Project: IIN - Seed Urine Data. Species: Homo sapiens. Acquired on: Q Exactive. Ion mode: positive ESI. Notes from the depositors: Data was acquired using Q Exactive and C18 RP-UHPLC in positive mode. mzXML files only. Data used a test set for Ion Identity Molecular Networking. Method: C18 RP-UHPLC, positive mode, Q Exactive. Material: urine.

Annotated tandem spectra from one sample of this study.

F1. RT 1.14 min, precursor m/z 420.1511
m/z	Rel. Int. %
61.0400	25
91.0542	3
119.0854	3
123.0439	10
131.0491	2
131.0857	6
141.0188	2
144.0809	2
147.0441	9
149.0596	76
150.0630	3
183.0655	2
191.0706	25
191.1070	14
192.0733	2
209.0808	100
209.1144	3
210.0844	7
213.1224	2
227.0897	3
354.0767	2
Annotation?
C17H26NO11+; most likely C17H22O11 as [M+NH4]+. No structure assigned. (p = 0.94).
Possible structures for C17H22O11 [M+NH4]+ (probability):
- O=C(CCC(O)Cc1ccc(O)c(O)c1)OC1OC(C(=O)O)C(O)C(O)C1O: 0.18
- O=C(CCC(O)Cc1cc(O)cc(O)c1)OC1OC(C(=O)O)C(O)C(O)C1O: 0.04
- none of these: 0.78
Peak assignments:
- 123.0439 C7H7O2+
- 131.0857 C10H11+
- 147.0441 C9H7O2+
- 149.0596 C9H9O2+
- 191.0706 C11H11O3+
- 191.1070 C12H15O2+
- 209.0808 C11H13O4+

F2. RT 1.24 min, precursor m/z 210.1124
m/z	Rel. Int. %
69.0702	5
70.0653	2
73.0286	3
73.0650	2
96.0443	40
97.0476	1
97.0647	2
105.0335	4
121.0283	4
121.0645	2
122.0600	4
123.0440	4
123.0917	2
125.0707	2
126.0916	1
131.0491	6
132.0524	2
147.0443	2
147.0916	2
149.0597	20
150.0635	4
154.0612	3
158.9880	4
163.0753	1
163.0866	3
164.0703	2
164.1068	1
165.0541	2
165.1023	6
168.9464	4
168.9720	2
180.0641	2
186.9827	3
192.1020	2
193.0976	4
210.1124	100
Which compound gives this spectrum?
The ion is C11H16NO3+. (p = 0.99).
Peak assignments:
- 69.0702 C5H9+
- 70.0653 C4H8N+
- 73.0286 C3H5O2+
- 73.0650 C4H9O+
- 96.0443 C5H6NO+
- 97.0647 C6H9O+
- 105.0335 C7H5O+
- 121.0283 C7H5O2+ (C4H11NO lost)
- 122.0600 C7H8NO+ (C4H8O2 lost)
- 123.0440 C7H7O2+ (C4H9NO lost)
- 131.0491 C9H7O+ (C2H9NO2 lost)
- 147.0443 C9H7O2+ (C2H9NO lost)
- 149.0597 C9H9O2+ (C2H7NO lost)
- 164.0703 C9H10NO2+ (C2H6O lost)
- 165.0541 C9H9O3+ (C2H7N lost)
- 210.1124 C11H16NO3+ (precursor)

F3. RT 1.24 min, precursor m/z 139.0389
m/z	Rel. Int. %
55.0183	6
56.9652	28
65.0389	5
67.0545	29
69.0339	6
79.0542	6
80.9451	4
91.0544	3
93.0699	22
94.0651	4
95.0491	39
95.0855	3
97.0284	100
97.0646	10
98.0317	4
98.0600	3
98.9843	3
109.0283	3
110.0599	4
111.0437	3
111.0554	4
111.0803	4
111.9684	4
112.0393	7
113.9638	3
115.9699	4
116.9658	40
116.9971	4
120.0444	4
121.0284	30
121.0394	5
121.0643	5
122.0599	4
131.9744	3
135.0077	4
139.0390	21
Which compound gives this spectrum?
The ion is C7H7O3+. (p = 0.98).
Peak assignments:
- 55.0183 C3H3O+ (C4H4O2 lost)
- 65.0389 C5H5+ (C2H2O3 lost)
- 67.0545 C5H7+ (C2O3 lost)
- 69.0339 C4H5O+ (C3H2O2 lost)
- 95.0491 C6H7O+ (CO2 lost)
- 97.0284 C5H5O2+ (C2H2O lost)
- 121.0284 C7H5O2+ (H2O lost)
- 139.0390 C7H7O3+ (precursor)

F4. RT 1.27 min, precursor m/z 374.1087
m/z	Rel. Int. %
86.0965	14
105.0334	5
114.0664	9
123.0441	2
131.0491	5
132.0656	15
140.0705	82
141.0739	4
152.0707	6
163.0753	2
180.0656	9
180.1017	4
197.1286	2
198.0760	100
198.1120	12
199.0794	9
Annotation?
C15H20NO10+; most likely C15H19NO10 as [M+H]+. No structure assigned. (p = 0.99).
Peak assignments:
- 86.0965 C5H12N+
- 105.0334 C7H5O+
- 131.0491 C9H7O+
- 132.0656 C5H10NO3+
- 140.0705 C7H10NO2+
- 152.0707 C8H10NO2+
- 180.0656 C9H10NO3+
- 198.0760 C9H12NO4+
- 198.1120 C10H16NO3+

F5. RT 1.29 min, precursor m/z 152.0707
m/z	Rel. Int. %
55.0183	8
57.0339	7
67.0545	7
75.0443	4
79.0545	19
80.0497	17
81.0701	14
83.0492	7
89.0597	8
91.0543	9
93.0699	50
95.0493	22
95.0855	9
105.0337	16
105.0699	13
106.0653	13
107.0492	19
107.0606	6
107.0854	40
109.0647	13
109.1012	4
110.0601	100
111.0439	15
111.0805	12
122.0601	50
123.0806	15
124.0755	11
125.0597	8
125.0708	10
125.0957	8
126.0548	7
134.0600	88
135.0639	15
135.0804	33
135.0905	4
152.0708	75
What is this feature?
The ion is C8H10NO2+. (p = 1.00).
Peak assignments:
- 55.0183 C3H3O+ (C5H7NO lost)
- 57.0339 C3H5O+ (C5H5NO lost)
- 67.0545 C5H7+ (C3H3NO2 lost)
- 79.0545 C6H7+ (C2H3NO2 lost)
- 80.0497 C5H6N+ (C3H4O2 lost)
- 81.0701 C6H9+ (C2HNO2 lost)
- 83.0492 C5H7O+ (C3H3NO lost)
- 91.0543 C7H7+ (CH3NO2 lost)
- 93.0699 C7H9+ (CHNO2 lost)
- 95.0493 C6H7O+ (C2H3NO lost)
- 105.0337 C7H5O+ (CH5NO lost)
- 106.0653 C7H8N+ (CH2O2 lost)
- 107.0492 C7H7O+ (CH3NO lost)
- 109.0647 C7H9O+ (HNCO lost)
- 110.0601 C6H8NO+ (C2H2O lost)
- 111.0439 C6H7O2+ (C2H3N lost)
- 122.0601 C7H8NO+ (CH2O lost)
- 124.0755 C7H10NO+ (CO lost)
- 125.0597 C7H9O2+ (HCN lost)
- 126.0548 C6H8NO2+ (C2H2 lost)
- 134.0600 C8H8NO+ (H2O lost)
- 152.0708 C8H10NO2+ (precursor)

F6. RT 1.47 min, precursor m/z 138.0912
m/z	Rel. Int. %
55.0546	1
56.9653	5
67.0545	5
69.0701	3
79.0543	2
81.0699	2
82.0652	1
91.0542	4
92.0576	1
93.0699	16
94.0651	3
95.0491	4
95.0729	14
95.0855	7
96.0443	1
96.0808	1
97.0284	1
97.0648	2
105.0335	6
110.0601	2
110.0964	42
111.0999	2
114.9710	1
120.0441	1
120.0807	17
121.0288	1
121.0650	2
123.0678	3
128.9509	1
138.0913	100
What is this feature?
The ion is C8H12NO+. (p = 1.00).
Peak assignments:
- 67.0545 C5H7+ (C3H5NO lost)
- 69.0701 C5H9+ (C3H3NO lost)
- 91.0542 C7H7+ (CH5NO lost)
- 93.0699 C7H9+ (CH3NO lost)
- 94.0651 C6H8N+ (C2H4O lost)
- 95.0491 C6H7O+ (C2H5N lost)
- 95.0855 C7H11+ (HNCO lost)
- 97.0648 C6H9O+ (C2H3N lost)
- 110.0601 C6H8NO+ (C2H4 lost)
- 110.0964 C7H12N+ (CO lost)
- 120.0807 C8H10N+ (H2O lost)
- 121.0650 C8H9O+ (NH3 lost)
- 138.0913 C8H12NO+ (precursor)

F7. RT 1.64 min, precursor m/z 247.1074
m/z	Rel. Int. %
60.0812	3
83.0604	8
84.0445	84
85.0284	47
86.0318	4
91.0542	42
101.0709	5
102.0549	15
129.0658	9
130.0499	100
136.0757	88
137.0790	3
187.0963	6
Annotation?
Best structure, with high confidence: Phenylacetylglutamine, NC(=O)CCC(NC(=O)Cc1ccccc1)C(=O)O (C13H16N2O4, [M+H-H2O]+). Likely class: Carboxylic acids and derivatives. (p = 0.90).
Possible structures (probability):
- Phenylacetylglutamine, NC(=O)CCC(NC(=O)Cc1ccccc1)C(=O)O as [M+H-H2O]+: 0.90
- Antineoplaston A10, O=C1CCC(NC(=O)Cc2ccccc2)C(=O)N1 as [M+H]+: 0.07
- none of these: 0.03
Peak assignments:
- 83.0604 C4H7N2+
- 84.0445 C4H6NO+
- 85.0284 C4H5O2+
- 91.0542 C7H7+ benzyl/tropylium
- 101.0709 C4H9N2O+
- 102.0549 C4H8NO2+
- 129.0658 C5H9N2O2+
- 130.0499 C5H8NO3+ (*C(CCC(N)=O)C(=O)O)
- 136.0757 C8H10NO+ (*NC(=O)Cc1ccccc1)

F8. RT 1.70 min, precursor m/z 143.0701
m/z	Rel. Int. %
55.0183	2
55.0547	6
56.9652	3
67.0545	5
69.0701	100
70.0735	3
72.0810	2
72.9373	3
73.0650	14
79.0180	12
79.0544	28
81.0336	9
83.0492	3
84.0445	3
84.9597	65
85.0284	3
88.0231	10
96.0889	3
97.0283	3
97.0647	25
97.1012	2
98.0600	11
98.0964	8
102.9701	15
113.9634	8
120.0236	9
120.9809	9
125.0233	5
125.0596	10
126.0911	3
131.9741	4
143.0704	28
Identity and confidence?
The ion is C7H11O3+. (p = 1.00).
Possible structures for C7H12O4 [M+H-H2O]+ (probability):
- pimelic acid, O=C(O)CCCCCC(=O)O: 0.33
- none of these: 0.67
Peak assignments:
- 55.0547 C4H7+ (C3H4O3 lost)
- 67.0545 C5H7+ (C2H4O3 lost)
- 69.0701 C5H9+ (C2H2O3 lost)
- 73.0650 C4H9O+ (C3H2O2 lost)
- 79.0180 C5H3O+ (C2H8O2 lost)
- 79.0544 C6H7+ (CH2O2 + H2O lost)
- 81.0336 C5H5O+ (C2H6O2 lost)
- 97.0647 C6H9O+ (CH2O2 lost)
- 125.0596 C7H9O2+ (H2O lost)
- 143.0704 C7H11O3+ (precursor)

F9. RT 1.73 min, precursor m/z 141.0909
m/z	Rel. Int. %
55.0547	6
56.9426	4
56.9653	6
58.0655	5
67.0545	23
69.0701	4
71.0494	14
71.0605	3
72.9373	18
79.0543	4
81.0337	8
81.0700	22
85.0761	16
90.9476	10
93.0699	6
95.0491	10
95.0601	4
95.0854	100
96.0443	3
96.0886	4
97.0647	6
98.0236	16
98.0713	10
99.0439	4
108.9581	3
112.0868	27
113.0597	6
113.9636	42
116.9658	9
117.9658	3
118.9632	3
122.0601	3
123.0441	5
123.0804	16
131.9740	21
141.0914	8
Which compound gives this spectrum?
The ion is C8H13O2+. (p = 0.99).
Possible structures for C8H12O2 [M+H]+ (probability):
- 4-ethenyl-4-methyloxan-2-one, C=CC1(C)CCOC(=O)C1: 0.12
- 4-propylideneoxan-2-one, CCC=C1CCOC(=O)C1: 0.05
- 1-methyl-6-oxabicyclo[3.2.1]octan-7-one, CC12CCCC(C1)OC2=O: 0.04
- none of these: 0.79
Peak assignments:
- 55.0547 C4H7+ (C4H6O2 lost)
- 67.0545 C5H7+ (C3H6O2 lost)
- 71.0494 C4H7O+ (C4H6O lost)
- 81.0337 C5H5O+ (C3H8O lost)
- 81.0700 C6H9+ (C2H4O2 lost)
- 93.0699 C7H9+ (CH4O2 lost)
- 95.0491 C6H7O+ (C2H6O lost)
- 95.0854 C7H11+ (CH2O2 lost)
- 97.0647 C6H9O+ (C2H4O lost)
- 113.0597 C6H9O2+ (C2H4 lost)
- 123.0804 C8H11O+ (H2O lost)
- 141.0914 C8H13O2+ (precursor)

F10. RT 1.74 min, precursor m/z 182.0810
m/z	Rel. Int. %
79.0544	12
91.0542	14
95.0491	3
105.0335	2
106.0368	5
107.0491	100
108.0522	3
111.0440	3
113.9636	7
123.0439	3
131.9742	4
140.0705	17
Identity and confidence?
C9H12NO3+; most likely C9H11NO3 as [M+H]+. No structure assigned. (p = 0.90).
Peak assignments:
- 79.0544 C6H7+
- 91.0542 C7H7+ (C2H5NO3 lost)
- 107.0491 C7H7O+ (C2H5NO2 lost)
- 140.0705 C7H10NO2+ (C2H2O lost)

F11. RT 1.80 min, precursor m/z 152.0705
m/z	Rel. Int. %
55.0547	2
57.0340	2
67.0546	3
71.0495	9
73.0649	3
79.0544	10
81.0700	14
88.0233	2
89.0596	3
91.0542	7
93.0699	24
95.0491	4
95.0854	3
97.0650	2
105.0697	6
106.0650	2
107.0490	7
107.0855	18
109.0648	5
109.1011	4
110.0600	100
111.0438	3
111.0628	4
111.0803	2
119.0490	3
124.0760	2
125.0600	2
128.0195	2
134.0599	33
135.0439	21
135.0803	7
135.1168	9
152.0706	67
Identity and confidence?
The ion is C8H10NO2+. (p = 1.00).
Peak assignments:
- 71.0495 C4H7O+ (C4H3NO lost)
- 79.0544 C6H7+ (C2H3NO2 lost)
- 81.0700 C6H9+ (C2HNO2 lost)
- 91.0542 C7H7+ (CH3NO2 lost)
- 93.0699 C7H9+ (CHNO2 lost)
- 107.0490 C7H7O+ (CH3NO lost)
- 109.0648 C7H9O+ (HNCO lost)
- 110.0600 C6H8NO+ (C2H2O lost)
- 134.0599 C8H8NO+ (H2O lost)
- 135.0439 C8H7O2+ (NH3 lost)
- 152.0706 C8H10NO2+ (precursor)

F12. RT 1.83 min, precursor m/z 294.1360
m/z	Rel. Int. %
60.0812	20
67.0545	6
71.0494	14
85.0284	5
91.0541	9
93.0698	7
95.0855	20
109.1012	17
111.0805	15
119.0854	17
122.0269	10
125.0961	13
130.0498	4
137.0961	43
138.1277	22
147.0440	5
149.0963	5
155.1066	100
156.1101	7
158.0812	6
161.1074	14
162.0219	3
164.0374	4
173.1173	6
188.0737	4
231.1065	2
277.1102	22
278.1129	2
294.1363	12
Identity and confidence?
The ion is C12H24NO5S+. (p = 0.96).
Peak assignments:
- 60.0812 C3H10N+
- 67.0545 C5H7+
- 71.0494 C4H7O+
- 85.0284 C4H5O2+
- 91.0541 C7H7+
- 93.0698 C7H9+
- 95.0855 C7H11+
- 109.1012 C8H13+
- 111.0805 C7H11O+
- 119.0854 C9H11+
- 122.0269 C3H8NO2S+
- 125.0961 C8H13O+
- 137.0961 C9H13O+
- 138.1277 C9H16N+
- 147.0440 C9H7O2+
- 149.0963 C10H13O+
- 155.1066 C9H15O2+
- 158.0812 C7H12NO3+
- 164.0374 C5H10NO3S+
- 173.1173 C9H17O3+
- 188.0737 C8H14NO2S+
- 277.1102 C12H21O5S+ (NH3 lost)
- 294.1363 C12H24NO5S+ (precursor)

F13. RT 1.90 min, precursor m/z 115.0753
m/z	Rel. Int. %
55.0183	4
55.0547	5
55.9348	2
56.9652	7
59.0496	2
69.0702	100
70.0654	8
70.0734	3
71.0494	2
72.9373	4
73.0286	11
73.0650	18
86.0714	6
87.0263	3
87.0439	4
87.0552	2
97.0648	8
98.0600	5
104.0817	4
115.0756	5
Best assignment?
The ion is C6H11O2+. Likely class: Lactones. May be an in-source fragment. (p = 1.00).
Peak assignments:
- 55.0547 C4H7+ (C2H4O2 lost)
- 69.0702 C5H9+ (CH2O2 lost)
- 73.0286 C3H5O2+ (C3H6 lost)
- 73.0650 C4H9O+ (C2H2O lost)
- 87.0439 C4H7O2+ (C2H4 lost)
- 97.0648 C6H9O+ (H2O lost)
- 115.0756 C6H11O2+ (precursor)

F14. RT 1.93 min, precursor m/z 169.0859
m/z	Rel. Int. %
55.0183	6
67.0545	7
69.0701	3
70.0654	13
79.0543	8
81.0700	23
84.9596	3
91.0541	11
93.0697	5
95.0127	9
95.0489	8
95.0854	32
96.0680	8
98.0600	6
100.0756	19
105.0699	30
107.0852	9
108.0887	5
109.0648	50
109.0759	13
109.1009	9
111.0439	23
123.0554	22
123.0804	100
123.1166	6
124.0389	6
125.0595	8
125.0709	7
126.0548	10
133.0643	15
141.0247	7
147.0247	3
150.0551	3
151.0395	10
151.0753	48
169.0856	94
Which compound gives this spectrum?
Best formula C9H12O3 as [M+H]+; not identified further.
Peak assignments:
- 55.0183 C3H3O+
- 67.0545 C5H7+
- 79.0543 C6H7+ (C3H6O3 lost)
- 81.0700 C6H9+ (C3H4O3 lost)
- 91.0541 C7H7+ (C2H6O3 lost)
- 93.0697 C7H9+ (C2H4O3 lost)
- 95.0127 C5H3O2+ (C4H10O lost)
- 95.0489 C6H7O+ (C3H6O2 lost)
- 95.0854 C7H11+ (C2H2O3 lost)
- 105.0699 C8H9+ (CH2O2 + H2O lost)
- 107.0852 C8H11+ (CH2O3 lost)
- 109.0648 C7H9O+ (C2H4O2 lost)
- 111.0439 C6H7O2+ (C3H6O lost)
- 123.0804 C8H11O+ (CH2O2 lost)
- 125.0595 C7H9O2+ (C2H4O lost)
- 133.0643 C9H9O+ (2 H2O lost)
- 151.0753 C9H11O2+ (H2O lost)
- 169.0856 C9H13O3+ (precursor)

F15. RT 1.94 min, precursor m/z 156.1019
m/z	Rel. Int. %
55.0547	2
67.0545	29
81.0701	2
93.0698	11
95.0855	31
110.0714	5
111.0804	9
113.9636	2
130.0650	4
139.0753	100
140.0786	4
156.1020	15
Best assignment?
Level 3: related to the [M+H-H2O]+ ion of a known compound, CC1CCC(CN)(CC(=O)O)C1, with +O -CH2 (+1.9793 Da). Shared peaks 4, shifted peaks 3. Ion formula C8H14NO2+. The formula is firmer than the structure.
Peak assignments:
- 67.0545 C5H7+ (C3H7NO2 lost)
- 81.0701 C6H9+ (C2H5NO2 lost)
- 93.0698 C7H9+ (CH5NO2 lost)
- 95.0855 C7H11+ (CH3NO2 lost)
- 111.0804 C7H11O+ (CH3NO lost)
- 139.0753 C8H11O2+ (NH3 lost)
- 156.1020 C8H14NO2+ (precursor)

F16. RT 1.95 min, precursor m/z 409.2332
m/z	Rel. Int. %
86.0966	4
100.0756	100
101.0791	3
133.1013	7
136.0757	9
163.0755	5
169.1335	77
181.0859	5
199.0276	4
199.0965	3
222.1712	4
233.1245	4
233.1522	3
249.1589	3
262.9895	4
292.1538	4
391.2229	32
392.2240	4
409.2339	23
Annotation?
Ion C21H33N2O6+; neutral C21H32N2O6, RDBE 7; structure open.
Peak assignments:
- 100.0756 C5H10NO+
- 133.1013 C10H13+
- 136.0757 C8H10NO+
- 163.0755 C10H11O2+
- 169.1335 C9H17N2O+
- 181.0859 C10H13O3+
- 292.1538 C16H22NO4+
- 391.2229 C21H31N2O5+ (H2O lost)
- 409.2339 C21H33N2O6+ (precursor)

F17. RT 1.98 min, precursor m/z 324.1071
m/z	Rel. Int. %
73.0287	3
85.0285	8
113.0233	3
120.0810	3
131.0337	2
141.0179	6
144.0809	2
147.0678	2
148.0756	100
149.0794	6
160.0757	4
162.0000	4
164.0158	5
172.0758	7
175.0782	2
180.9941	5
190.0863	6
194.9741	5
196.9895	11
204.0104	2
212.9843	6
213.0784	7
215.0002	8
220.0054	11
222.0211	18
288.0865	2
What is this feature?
C15H18NO7+; most likely C15H17NO7 as [M+H]+. No structure assigned. Likely class: Organooxygen compounds. (p = 0.98).
Peak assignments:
- 85.0285 C4H5O2+
- 141.0179 C6H5O4+
- 148.0756 C9H10NO+
- 160.0757 C10H10NO+
- 172.0758 C11H10NO+
- 190.0863 C11H12NO2+

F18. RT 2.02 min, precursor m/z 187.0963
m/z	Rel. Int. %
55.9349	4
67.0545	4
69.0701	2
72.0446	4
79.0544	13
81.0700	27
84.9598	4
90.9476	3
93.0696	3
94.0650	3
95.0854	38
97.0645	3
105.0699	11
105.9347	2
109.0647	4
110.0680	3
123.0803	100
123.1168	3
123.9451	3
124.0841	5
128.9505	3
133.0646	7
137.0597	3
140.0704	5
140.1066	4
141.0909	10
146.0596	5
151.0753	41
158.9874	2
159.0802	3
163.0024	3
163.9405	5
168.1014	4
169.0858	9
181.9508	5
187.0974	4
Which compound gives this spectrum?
C9H15O4+; most likely C9H14O4 as [M+H]+. No structure assigned. (p = 0.81).
Peak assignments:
- 79.0544 C6H7+
- 81.0700 C6H9+
- 95.0854 C7H11+ (C2H4O4 lost)
- 105.0699 C8H9+ (CH6O4 lost)
- 123.0803 C8H11O+ (CH2O2 + H2O lost)
- 133.0646 C9H9O+ (3 H2O lost)
- 141.0909 C8H13O2+ (CH2O2 lost)
- 151.0753 C9H11O2+ (2 H2O lost)
- 169.0858 C9H13O3+ (H2O lost)
- 187.0974 C9H15O4+ (precursor)
